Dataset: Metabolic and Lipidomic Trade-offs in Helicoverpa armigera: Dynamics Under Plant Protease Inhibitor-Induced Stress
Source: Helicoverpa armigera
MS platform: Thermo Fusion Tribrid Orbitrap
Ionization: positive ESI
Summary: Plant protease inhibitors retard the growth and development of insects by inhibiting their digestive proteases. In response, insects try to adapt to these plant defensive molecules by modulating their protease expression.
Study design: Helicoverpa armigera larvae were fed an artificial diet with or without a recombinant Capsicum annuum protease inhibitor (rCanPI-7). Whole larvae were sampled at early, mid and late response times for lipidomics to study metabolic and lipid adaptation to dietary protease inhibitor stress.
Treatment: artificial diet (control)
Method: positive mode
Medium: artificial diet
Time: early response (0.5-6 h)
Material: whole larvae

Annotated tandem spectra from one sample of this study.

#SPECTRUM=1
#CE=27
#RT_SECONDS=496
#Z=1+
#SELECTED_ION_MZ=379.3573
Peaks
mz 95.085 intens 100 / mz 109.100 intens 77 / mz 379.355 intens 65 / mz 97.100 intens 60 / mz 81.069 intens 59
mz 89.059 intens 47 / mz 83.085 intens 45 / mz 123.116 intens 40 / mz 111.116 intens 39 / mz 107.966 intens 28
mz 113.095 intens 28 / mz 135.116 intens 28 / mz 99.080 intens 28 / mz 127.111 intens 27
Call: The ion is C25H47O2+.
Fragment ions: 81.069 = C6H9+ | 83.085 = C6H11+ | 95.085 = C7H11+ | 97.100 = C7H13+ | 99.080 = C6H11O+ | 109.100 = C8H13+ | 111.116 = C8H15+ | 113.095 = C7H13O+ | 123.116 = C9H15+ | 127.111 = C8H15O+ | 135.116 = C10H15+ | 379.355 = C25H47O2+ precursor

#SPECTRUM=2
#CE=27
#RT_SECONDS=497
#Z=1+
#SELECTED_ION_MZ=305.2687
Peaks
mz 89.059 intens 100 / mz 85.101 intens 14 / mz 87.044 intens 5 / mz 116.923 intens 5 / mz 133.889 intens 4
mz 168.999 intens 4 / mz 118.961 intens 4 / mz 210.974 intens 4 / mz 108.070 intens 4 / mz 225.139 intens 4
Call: Ion C17H37O4+, likely [M+H]+ of C17H36O4; structure open. Class: Organooxygen compounds.
Structure candidates for C17H36O4 [M+H]+, most likely first: CCCCCCCCCCOCCOCCOCC(C)O (in silico) (0.17) | CCCCCCCCCCOCCOCCOCCCO (in silico) (0.03) | not listed (0.80)
Fragment ions: 85.101 = C6H13+ | 87.044 = C4H7O2+

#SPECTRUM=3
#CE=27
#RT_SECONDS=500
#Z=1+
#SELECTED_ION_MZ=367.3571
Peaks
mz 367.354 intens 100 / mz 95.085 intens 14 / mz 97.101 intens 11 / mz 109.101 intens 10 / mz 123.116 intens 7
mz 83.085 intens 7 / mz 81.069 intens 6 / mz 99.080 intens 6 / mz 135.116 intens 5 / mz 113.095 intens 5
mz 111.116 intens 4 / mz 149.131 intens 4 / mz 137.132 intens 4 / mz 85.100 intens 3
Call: The ion is C24H47O2+.
Fragment ions: 81.069 = C6H9+ | 83.085 = C6H11+ | 85.100 = C6H13+ | 95.085 = C7H11+ | 97.101 = C7H13+ | 99.080 = C6H11O+ | 109.101 = C8H13+ | 111.116 = C8H15+ | 113.095 = C7H13O+ | 123.116 = C9H15+ | 135.116 = C10H15+ | 137.132 = C10H17+ | 149.131 = C11H17+ | 367.354 = C24H47O2+ precursor

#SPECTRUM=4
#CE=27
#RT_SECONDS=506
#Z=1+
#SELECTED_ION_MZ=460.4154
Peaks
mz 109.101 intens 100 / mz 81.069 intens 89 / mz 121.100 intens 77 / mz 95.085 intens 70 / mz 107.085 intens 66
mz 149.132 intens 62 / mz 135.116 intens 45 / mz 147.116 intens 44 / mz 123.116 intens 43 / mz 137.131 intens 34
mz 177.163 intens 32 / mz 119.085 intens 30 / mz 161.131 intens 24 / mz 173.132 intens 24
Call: Ion C30H54NO2+, likely [M+NH4]+ of C30H50O2; structure open. Class: Prenol lipids.
Structure candidates for C30H50O2 [M+NH4]+, most likely first: diepoxysqualene, CC(=CCCC=C(C)CCC=C(C)CCC1OC1(C)C)CCC=C(C)CCC1OC1(C)C (0.20) | CC(=CCCC=C(C)CCC1OC1(C)C)CCC=C(C)CCC=C(C)CCC1OC1(C)C (0.03) | not listed (0.77)
Fragment ions: 81.069 = C6H9+ | 95.085 = C7H11+ | 107.085 = C8H11+ | 109.101 = C8H13+ | 119.085 = C9H11+ | 121.100 = C9H13+ | 123.116 = C9H15+ | 135.116 = C10H15+ | 137.131 = C10H17+ | 147.116 = C11H15+ | 149.132 = C11H17+ | 161.131 = C12H17+ | 173.132 = C13H17+ | 177.163 = C13H21+

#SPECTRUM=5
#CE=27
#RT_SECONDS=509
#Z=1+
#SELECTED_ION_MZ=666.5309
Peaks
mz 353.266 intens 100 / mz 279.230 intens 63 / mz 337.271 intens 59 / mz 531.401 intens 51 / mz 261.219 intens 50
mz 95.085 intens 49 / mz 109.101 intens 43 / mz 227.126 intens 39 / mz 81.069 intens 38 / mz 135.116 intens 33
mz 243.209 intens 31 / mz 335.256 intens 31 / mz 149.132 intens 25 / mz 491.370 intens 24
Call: The ion is C39H72NO7+. Class: Glycerolipids.
Fragment ions: 81.069 = C6H9+ | 95.085 = C7H11+ | 109.101 = C8H13+ | 135.116 = C10H15+ | 149.132 = C11H17+ | 227.126 = C12H19O4+ | 243.209 = C18H27+ | 261.219 = C18H29O+ | 279.230 = C18H31O2+ | 335.256 = C21H35O3+ | 337.271 = C21H37O3+ | 353.266 = C21H37O4+ | 491.370 = C30H51O5+ loss of C9H21NO2

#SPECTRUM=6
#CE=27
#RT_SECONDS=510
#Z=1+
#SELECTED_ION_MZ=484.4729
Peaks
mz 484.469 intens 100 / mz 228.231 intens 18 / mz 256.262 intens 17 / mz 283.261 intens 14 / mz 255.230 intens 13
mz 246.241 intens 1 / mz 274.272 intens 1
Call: Ion formula probably C30H62NO3+.
Fragment ions: 228.231 = C14H30NO+ | 255.230 = C16H31O2+ | 256.262 = C16H34NO+ | 283.261 = C18H35O2+ | 484.469 = C30H62NO3+ precursor

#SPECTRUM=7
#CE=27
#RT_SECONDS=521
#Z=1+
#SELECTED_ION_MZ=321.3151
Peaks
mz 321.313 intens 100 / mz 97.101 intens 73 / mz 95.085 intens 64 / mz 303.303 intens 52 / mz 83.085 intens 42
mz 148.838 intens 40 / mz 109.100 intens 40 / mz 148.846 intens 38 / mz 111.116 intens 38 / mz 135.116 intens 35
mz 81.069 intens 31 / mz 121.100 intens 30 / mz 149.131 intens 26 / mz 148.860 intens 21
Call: The ion is C22H41O+.
Fragment ions: 81.069 = C6H9+ | 83.085 = C6H11+ | 95.085 = C7H11+ | 97.101 = C7H13+ | 109.100 = C8H13+ | 111.116 = C8H15+ | 121.100 = C9H13+ | 135.116 = C10H15+ loss of C12H26O | 149.131 = C11H17+ loss of C11H24O | 303.303 = C22H39+ loss of H2O | 321.313 = C22H41O+ precursor

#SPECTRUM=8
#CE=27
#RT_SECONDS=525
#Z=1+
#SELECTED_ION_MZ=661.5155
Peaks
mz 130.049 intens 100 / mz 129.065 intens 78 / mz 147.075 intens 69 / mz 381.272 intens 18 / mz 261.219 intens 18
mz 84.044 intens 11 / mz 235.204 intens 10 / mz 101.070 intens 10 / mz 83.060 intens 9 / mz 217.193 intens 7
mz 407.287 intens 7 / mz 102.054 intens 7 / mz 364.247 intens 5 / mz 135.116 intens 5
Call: Ion C39H69N2O6+, likely [M+H]+ of C39H68N2O6; structure open.
Structure candidates for C39H68N2O6 [M+H]+, most likely first: CCCCCC=CCC=CCCCCCCCC(=O)OC(C=CCCCCCC)CCCCCCC(=O)NC(CCC(N)=O)C(=O)O (in silico) (0.09) | CCCCCC=CCC=CC(CCCCCCC(=O)NC(CCC(N)=O)C(=O)O)OC(=O)CCCCCCCC=CCCCCCC (in silico) (0.06) | not listed (0.85)
Fragment ions: 83.060 = C4H7N2+ | 84.044 = C4H6NO+ | 101.070 = C4H9N2O+ | 102.054 = C4H8NO2+ | 129.065 = C5H9N2O2+ | 130.049 = C5H8NO3+ | 135.116 = C10H15+ | 147.075 = C5H11N2O3+ | 217.193 = C16H25+ | 235.204 = C16H27O+ | 261.219 = C18H29O+ | 364.247 = C21H34NO4+ | 381.272 = C21H37N2O4+ | 407.287 = C23H39N2O4+
